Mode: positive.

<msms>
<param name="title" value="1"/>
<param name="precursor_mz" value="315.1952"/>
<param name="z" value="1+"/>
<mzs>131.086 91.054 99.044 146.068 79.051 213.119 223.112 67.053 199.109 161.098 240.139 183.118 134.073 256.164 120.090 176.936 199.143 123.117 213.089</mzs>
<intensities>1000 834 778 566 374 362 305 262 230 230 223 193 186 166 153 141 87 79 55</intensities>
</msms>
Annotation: Ion formula C20H27O3+; adduct and structure open. Estimated probability 0.95. RT 322 s.
Peak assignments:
- 134.073 = C9H10O+•
- 131.086 = C10H11+
- 123.117 = C9H15+
- 99.044 = C5H7O2+
- 91.054 = C7H7+
- 67.053 = C5H7+

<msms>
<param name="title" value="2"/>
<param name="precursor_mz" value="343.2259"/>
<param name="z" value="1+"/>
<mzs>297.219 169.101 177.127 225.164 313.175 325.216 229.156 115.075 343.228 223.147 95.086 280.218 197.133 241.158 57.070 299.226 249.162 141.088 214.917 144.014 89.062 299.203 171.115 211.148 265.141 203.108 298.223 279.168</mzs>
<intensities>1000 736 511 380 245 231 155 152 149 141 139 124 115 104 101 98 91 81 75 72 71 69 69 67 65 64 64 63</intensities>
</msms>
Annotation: Ion formula C22H31O3+; adduct and structure open. Estimated probability 0.99. RT 340 s.
Peak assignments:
- 343.228 = C22H31O3+ precursor
- 325.216 = C22H29O2+ (H2O lost)
- 297.219 = C21H29O+ (CH2O2 lost)
- 280.218 = C21H28+•
- 249.162 = C19H21+ (C3H10O3 lost)
- 241.158 = C17H21O+
- 225.164 = C17H21+
- 223.147 = C17H19+
- 211.148 = C16H19+
- 197.133 = C15H17+
- 177.127 = C12H17O+
- 169.101 = C13H13+
- 115.075 = C6H11O2+
- 95.086 = C7H11+
- 57.070 = C4H9+

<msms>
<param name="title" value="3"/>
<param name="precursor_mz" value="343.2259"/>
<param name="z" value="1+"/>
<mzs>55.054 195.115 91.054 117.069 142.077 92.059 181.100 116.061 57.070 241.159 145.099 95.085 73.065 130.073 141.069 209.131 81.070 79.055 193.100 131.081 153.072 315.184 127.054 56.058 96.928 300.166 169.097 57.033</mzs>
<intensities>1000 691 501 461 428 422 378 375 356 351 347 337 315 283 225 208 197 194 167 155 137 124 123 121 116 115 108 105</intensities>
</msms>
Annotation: Ion formula C22H31O3+; adduct and structure open. Estimated probability 0.99. RT 340 s.
Ranked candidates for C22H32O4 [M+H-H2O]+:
- 24% Iloprost, CC#CCC(C)C(O)C=CC1C(O)CC2CC(=CCCCC(=O)O)CC21
- 76% something else
Peak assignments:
- 241.159 = C17H21O+
- 209.131 = C16H17+
- 181.100 = C14H13+
- 142.077 = C11H10+•
- 141.069 = C11H9+
- 127.054 = C10H7+
- 116.061 = C9H8+•
- 95.085 = C7H11+
- 91.054 = C7H7+
- 81.070 = C6H9+
- 79.055 = C6H7+
- 73.065 = C4H9O+
- 57.070 = C4H9+
- 57.033 = C3H5O+
- 55.054 = C4H7+

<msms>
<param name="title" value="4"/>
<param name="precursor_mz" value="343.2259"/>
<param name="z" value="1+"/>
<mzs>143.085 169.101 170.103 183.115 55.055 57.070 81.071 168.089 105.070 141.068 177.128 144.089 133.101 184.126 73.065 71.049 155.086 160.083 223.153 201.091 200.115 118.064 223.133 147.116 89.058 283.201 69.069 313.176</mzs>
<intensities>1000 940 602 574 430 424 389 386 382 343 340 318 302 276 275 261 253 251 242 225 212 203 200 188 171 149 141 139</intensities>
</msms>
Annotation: Ion formula C22H31O3+; adduct and structure open. Estimated probability 0.97. RT 340 s.
Ranked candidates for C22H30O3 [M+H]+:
- 6% megestrol, CC(=O)C1(O)CCC2C3C=C(C)C4=CC(=O)CCC4(C)C3CCC21C
- 4% CC(=O)OC1CCC2C3CC(CO)c4cc(C)ccc4C3CCC12C
- 90% something else
Peak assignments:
- 223.133 = C13H19O3+
- 201.091 = C13H13O2+
- 183.115 = C14H15+
- 177.128 = C12H17O+
- 169.101 = C13H13+
- 155.086 = C12H11+
- 147.116 = C11H15+
- 143.085 = C11H11+
- 133.101 = C10H13+
- 105.070 = C8H9+
- 81.071 = C6H9+
- 73.065 = C4H9O+
- 71.049 = C4H7O+
- 69.069 = C5H9+
- 57.070 = C4H9+
- 55.055 = C4H7+

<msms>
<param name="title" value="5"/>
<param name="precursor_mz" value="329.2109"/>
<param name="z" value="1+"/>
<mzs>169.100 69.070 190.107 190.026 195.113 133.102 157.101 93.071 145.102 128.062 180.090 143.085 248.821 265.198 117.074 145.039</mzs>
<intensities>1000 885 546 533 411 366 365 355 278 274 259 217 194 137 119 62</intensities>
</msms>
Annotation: Ion formula C21H29O3+; adduct and structure open. Estimated probability 0.91. RT 309 s.
Ranked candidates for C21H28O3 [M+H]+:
- 8% C#CC1CC2CC(=O)C3C4CCC(=O)C4(C)CCC3C2(C)CC1O
- 6% Mirasorvone, CC1(O)OCC23CCC4C(C=CC5=CC(=O)CCC54C)C2CCC13
- 6% CC(C(=O)O)C1CCC2c3ccc4c(c3CCC21C)CCC(O)C4
- 80% something else
Peak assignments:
- 169.100 = C13H13+
- 157.101 = C12H13+
- 145.102 = C11H13+
- 143.085 = C11H11+
- 128.062 = C10H8+•
- 93.071 = C7H9+
- 69.070 = C5H9+

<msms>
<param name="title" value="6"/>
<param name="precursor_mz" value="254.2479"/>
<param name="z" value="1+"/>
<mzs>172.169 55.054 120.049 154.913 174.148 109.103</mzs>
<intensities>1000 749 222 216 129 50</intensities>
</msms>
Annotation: Ion formula C16H32NO+; adduct and structure open. Estimated probability 0.96. RT 348 s.
Peak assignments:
- 172.169 = C10H22NO+ (C6H10 lost)
- 55.054 = C4H7+

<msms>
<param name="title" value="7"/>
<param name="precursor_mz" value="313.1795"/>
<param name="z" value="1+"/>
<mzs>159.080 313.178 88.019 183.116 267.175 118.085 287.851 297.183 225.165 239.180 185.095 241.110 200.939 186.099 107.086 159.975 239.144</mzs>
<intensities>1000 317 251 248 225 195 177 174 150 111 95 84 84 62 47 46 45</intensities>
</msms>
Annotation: Ion formula C20H25O3+; adduct and structure open. Estimated probability 0.97. RT 324 s.
Peak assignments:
- 313.178 = C20H25O3+ precursor
- 267.175 = C19H23O+ (CH2O2 lost)
- 239.180 = C18H23+ (C2H2O3 lost)
- 239.144 = C17H19O+ (C3H6O2 lost)
- 225.165 = C17H21+ (C3H4O3 lost)
- 185.095 = C13H13O+
- 183.116 = C14H15+
- 159.080 = C11H11O+
- 107.086 = C8H11+

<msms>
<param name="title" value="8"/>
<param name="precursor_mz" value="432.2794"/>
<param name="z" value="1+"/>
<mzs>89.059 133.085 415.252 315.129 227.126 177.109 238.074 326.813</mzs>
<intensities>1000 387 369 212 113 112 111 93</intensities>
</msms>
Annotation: [M+NH4]+ of C18H38O10: Nonaethylene glycol, OCCOCCOCCOCCOCCOCCOCCOCCOCCO, or an isomer much like it. Likely class: Organooxygen compounds. Estimated probability 0.91. RT 275 s.
Ranked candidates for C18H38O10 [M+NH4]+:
- 42% Nonaethylene glycol, OCCOCCOCCOCCOCCOCCOCCOCCOCCO
- 58% something else
Peak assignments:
- 415.252 = C18H39O10+ (NH3 lost)
- 133.085 = C6H13O3+
- 89.059 = C4H9O2+

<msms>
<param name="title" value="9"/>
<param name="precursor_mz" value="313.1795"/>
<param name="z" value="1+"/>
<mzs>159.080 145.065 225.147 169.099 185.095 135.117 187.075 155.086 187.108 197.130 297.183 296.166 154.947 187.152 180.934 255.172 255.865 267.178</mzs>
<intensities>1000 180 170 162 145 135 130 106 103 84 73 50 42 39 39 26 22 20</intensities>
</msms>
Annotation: Ion formula C20H25O3+; adduct and structure open. Estimated probability 0.96. RT 338 s.
Peak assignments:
- 225.147 = C13H21O3+ (C7H4 lost)
- 187.075 = C12H11O2+
- 185.095 = C13H13O+
- 159.080 = C11H11O+
- 155.086 = C12H11+
- 145.065 = C10H9O+
- 135.117 = C10H15+

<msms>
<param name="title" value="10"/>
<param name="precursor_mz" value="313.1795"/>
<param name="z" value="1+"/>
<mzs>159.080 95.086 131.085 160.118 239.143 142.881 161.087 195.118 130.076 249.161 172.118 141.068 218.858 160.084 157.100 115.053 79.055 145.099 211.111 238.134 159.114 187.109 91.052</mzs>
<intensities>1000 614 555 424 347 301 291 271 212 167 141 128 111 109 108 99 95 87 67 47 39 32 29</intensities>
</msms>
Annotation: Ion formula C20H25O3+; adduct and structure open. Estimated probability 0.95. RT 334 s.
Ranked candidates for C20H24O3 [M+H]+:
- 11% CC12CCC3c4ccc(O)cc4CCC3C1CC1CC(=O)OC12
- 10% CC12CCC3c4ccc(O)cc4CCC3C1C=CC21OCCO1
- 6% C#COC1(O)CCC2C3CCc4cc(O)ccc4C3CCC21C
- 73% something else
Peak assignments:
- 239.143 = C17H19O+ (C3H6O2 lost)
- 211.111 = C15H15O+
- 159.080 = C11H11O+
- 131.085 = C10H11+
- 95.086 = C7H11+
- 79.055 = C6H7+

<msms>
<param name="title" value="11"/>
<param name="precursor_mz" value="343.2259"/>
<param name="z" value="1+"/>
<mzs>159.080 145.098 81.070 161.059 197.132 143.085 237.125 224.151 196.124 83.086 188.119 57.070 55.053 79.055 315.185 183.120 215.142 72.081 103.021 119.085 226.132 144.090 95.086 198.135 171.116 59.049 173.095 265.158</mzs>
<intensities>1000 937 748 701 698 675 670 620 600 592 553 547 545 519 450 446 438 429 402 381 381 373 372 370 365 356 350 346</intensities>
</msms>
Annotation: Ion formula C22H31O3+; adduct and structure open. Estimated probability 0.95. RT 335 s.
Peak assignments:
- 265.158 = C19H21O+ (C3H10O2 lost)
- 215.142 = C15H19O+
- 197.132 = C15H17+
- 196.124 = C15H16+•
- 188.119 = C13H16O+•
- 173.095 = C12H13O+
- 171.116 = C13H15+
- 161.059 = C10H9O2+
- 159.080 = C11H11O+
- 143.085 = C11H11+
- 119.085 = C9H11+
- 95.086 = C7H11+
- 83.086 = C6H11+
- 81.070 = C6H9+
- 79.055 = C6H7+
- 59.049 = C3H7O+
- 57.070 = C4H9+
- 55.053 = C4H7+

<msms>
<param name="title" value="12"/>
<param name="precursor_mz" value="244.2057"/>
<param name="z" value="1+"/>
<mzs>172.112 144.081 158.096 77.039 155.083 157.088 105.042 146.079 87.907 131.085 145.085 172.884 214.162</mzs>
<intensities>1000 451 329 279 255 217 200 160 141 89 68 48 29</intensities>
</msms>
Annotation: Ion formula C17H26N+; adduct and structure open. Estimated probability 0.95. RT 282 s.
Ranked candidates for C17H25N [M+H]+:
- 11% 2-methyl-1-octylindole, CCCCCCCCn1c(C)cc2ccccc21
- 89% something else
Peak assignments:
- 172.112 = C12H14N+ (C5H12 lost)
- 158.096 = C11H12N+ (C6H14 lost)
- 144.081 = C10H10N+
- 131.085 = C10H11+
- 77.039 = C6H5+

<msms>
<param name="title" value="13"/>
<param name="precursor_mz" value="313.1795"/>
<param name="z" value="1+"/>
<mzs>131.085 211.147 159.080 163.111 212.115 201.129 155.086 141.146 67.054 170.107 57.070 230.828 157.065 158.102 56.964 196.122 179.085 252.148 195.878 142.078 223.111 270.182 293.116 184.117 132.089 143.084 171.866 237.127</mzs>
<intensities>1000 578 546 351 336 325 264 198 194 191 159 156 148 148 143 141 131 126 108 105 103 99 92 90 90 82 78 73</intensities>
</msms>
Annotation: Ion formula C20H25O3+; adduct and structure open. Estimated probability 0.99. RT 326 s.
Ranked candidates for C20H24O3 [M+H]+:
- 24% trenbolone acetate, CC(=O)OC1CCC2C3CCC4=CC(=O)CCC4=C3C=CC12C
- 4% CC(C=Cc1c(C)cc(O)c(C)c1C)=CC=CC(C)=CC(=O)O
- 3% CC1CCC2=C(C=CC=CC1(C)CCc1ccoc1)C(=O)OC2
- 69% something else
Peak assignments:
- 237.127 = C17H17O+ (C3H8O2 lost)
- 223.111 = C16H15O+ (C4H10O2 lost)
- 211.147 = C16H19+
- 179.085 = C14H11+
- 163.111 = C11H15O+
- 159.080 = C11H11O+
- 157.065 = C11H9O+
- 155.086 = C12H11+
- 143.084 = C11H11+
- 142.078 = C11H10+•
- 131.085 = C10H11+
- 67.054 = C5H7+
- 57.070 = C4H9+

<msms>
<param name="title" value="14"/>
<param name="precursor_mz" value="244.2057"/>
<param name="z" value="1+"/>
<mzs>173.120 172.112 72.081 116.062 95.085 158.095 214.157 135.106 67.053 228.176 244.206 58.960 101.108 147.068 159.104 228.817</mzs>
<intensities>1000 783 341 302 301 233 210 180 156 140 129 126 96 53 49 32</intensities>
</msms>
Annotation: Ion formula C17H26N+; adduct and structure open. Estimated probability 0.91. RT 266 s.
Peak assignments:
- 244.206 = C17H26N+ precursor
- 228.176 = C16H22N+ (CH4 lost)
- 173.120 = C12H15N+•
- 172.112 = C12H14N+ (C5H12 lost)
- 158.095 = C11H12N+ (C6H14 lost)
- 116.062 = C9H8+•
- 95.085 = C7H11+
- 72.081 = C4H10N+
- 67.053 = C5H7+

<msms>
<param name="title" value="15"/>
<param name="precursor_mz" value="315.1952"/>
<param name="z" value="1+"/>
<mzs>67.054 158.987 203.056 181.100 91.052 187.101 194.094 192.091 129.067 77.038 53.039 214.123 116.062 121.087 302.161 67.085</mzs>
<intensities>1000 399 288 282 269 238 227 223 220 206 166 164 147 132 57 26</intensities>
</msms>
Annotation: Ion formula C20H27O3+; adduct and structure open. Estimated probability 0.91. RT 322 s.
Peak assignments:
- 194.094 = C11H14O3+•
- 181.100 = C14H13+
- 116.062 = C9H8+•
- 77.038 = C6H5+
- 67.054 = C5H7+
- 53.039 = C4H5+

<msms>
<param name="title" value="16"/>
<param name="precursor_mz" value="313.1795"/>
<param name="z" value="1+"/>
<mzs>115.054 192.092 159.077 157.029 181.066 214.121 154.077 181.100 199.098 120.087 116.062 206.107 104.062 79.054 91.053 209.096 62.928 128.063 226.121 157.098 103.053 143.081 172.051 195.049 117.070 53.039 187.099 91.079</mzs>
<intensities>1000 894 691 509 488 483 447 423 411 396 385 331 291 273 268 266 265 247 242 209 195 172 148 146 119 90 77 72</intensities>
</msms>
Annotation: Ion formula C20H25O3+; adduct and structure open. Estimated probability 0.98. RT 321 s.
Peak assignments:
- 209.096 = C15H13O+
- 192.092 = C15H12+•
- 181.100 = C14H13+
- 181.066 = C13H9O+
- 172.051 = C11H8O2+•
- 154.077 = C12H10+•
- 128.063 = C10H8+•
- 117.070 = C9H9+
- 116.062 = C9H8+•
- 115.054 = C9H7+
- 104.062 = C8H8+•
- 79.054 = C6H7+
- 53.039 = C4H5+

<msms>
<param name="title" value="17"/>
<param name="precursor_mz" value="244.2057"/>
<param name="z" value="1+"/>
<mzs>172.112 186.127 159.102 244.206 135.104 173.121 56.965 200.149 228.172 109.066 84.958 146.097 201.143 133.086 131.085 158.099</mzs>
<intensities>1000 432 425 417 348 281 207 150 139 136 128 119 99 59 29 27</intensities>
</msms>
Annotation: Ion formula C17H26N+; adduct and structure open. Estimated probability 0.93. RT 243 s.
Ranked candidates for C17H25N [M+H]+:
- 14% 1,3,3-trimethyl-2-methylidene-5-pentylindole, C=C1N(C)c2ccc(CCCCC)cc2C1(C)C
- 86% something else
Peak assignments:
- 244.206 = C17H26N+ precursor
- 186.127 = C13H16N+ (C4H10 lost)
- 172.112 = C12H14N+ (C5H12 lost)
- 146.097 = C10H12N+ (C7H14 lost)
- 135.104 = C9H13N+•

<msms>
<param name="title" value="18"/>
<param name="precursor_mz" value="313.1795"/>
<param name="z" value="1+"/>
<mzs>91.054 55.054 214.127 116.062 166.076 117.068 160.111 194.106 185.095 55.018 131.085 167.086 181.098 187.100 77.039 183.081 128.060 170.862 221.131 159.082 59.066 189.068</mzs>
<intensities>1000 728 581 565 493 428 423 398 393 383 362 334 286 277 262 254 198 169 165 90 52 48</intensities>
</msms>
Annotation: Ion formula C20H25O3+; adduct and structure open. Estimated probability 0.93. RT 318 s.
Peak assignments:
- 185.095 = C13H13O+
- 167.086 = C13H11+
- 131.085 = C10H11+
- 116.062 = C9H8+•
- 91.054 = C7H7+
- 77.039 = C6H5+
- 55.054 = C4H7+
- 55.018 = C3H3O+

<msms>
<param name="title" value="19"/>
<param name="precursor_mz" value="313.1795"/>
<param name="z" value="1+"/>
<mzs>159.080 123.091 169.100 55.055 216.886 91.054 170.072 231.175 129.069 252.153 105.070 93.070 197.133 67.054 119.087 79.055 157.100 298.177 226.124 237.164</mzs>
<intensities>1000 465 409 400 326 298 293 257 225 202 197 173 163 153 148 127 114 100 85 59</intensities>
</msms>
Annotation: Ion formula C20H25O3+; adduct and structure open. Estimated probability 0.98. RT 318 s.
Peak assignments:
- 237.164 = C18H21+ (C2H4O3 lost)
- 231.175 = C16H23O+ (C4H2O2 lost)
- 197.133 = C15H17+
- 170.072 = C12H10O+•
- 159.080 = C11H11O+
- 157.100 = C12H13+
- 129.069 = C10H9+
- 105.070 = C8H9+
- 93.070 = C7H9+
- 91.054 = C7H7+
- 79.055 = C6H7+
- 67.054 = C5H7+
- 55.055 = C4H7+

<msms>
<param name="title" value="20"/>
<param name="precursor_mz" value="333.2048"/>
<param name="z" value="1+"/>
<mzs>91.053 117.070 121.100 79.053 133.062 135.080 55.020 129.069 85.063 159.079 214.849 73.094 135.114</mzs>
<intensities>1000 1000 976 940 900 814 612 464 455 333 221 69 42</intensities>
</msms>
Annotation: Ion formula C20H29O4+; adduct and structure open. Estimated probability 0.90. RT 313 s.
Ranked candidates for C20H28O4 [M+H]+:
- 9% PGB3 (LMFA03010141), CCC=CCC(O)C=CC1=C(CC=CCCCC(=O)O)C(=O)CC1
- 5% C=CC(O)C#CC#CC(O)C=CCCCCCCCCOC(C)=O
- 86% something else
Peak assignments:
- 135.080 = C9H11O+
- 129.069 = C10H9+
- 121.100 = C9H13+
- 117.070 = C9H9+
- 91.053 = C7H7+

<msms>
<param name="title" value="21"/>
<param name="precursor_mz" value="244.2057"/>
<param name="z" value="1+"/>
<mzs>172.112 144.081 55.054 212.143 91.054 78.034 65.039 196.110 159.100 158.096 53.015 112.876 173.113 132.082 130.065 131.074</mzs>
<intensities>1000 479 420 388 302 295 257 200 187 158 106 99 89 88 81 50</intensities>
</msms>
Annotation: Ion formula C17H26N+; adduct and structure open. Estimated probability 0.92. RT 262 s.
Ranked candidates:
- 8% CCCCCCCCc1cccc2c1CC=CN2 as [M+H]+ (in silico)
- 6% 1-hexyl-2,3,3-trimethylindol-1-ium, CCCCCC[N+]1=C(C)C(C)(C)c2ccccc21 as [M]+
- 5% Phencyclidine, c1ccc(C2(N3CCCCC3)CCCCC2)cc1 as [M+H]+
- 5% 2-methyl-1-octylindole, CCCCCCCCn1c(C)cc2ccccc21 as [M+H]+
- 76% something else
Peak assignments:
- 172.112 = C12H14N+ (C5H12 lost)
- 158.096 = C11H12N+ (C6H14 lost)
- 144.081 = C10H10N+
- 130.065 = C9H8N+
- 91.054 = C7H7+
- 78.034 = C5H4N+
- 65.039 = C5H5+
- 55.054 = C4H7+

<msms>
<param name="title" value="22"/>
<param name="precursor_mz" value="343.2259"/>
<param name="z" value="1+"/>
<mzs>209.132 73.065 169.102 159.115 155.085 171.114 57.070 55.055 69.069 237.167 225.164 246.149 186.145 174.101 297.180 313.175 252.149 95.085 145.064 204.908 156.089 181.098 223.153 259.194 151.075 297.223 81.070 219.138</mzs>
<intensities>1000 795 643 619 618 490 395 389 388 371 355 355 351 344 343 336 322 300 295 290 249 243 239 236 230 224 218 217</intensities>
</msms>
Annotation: Ion formula C22H31O3+; adduct and structure open. Estimated probability 0.98. RT 342 s.
Peak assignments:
- 252.149 = C18H20O+•
- 225.164 = C17H21+
- 219.138 = C14H19O2+
- 209.132 = C16H17+
- 169.102 = C13H13+
- 155.085 = C12H11+
- 151.075 = C9H11O2+
- 145.064 = C10H9O+
- 95.085 = C7H11+
- 81.070 = C6H9+
- 73.065 = C4H9O+
- 69.069 = C5H9+
- 57.070 = C4H9+
- 55.055 = C4H7+

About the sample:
Organism or sample type: Tolypocladium inflatum
Mass spectrometer: 6545 Q-TOF LC/MS
Preparation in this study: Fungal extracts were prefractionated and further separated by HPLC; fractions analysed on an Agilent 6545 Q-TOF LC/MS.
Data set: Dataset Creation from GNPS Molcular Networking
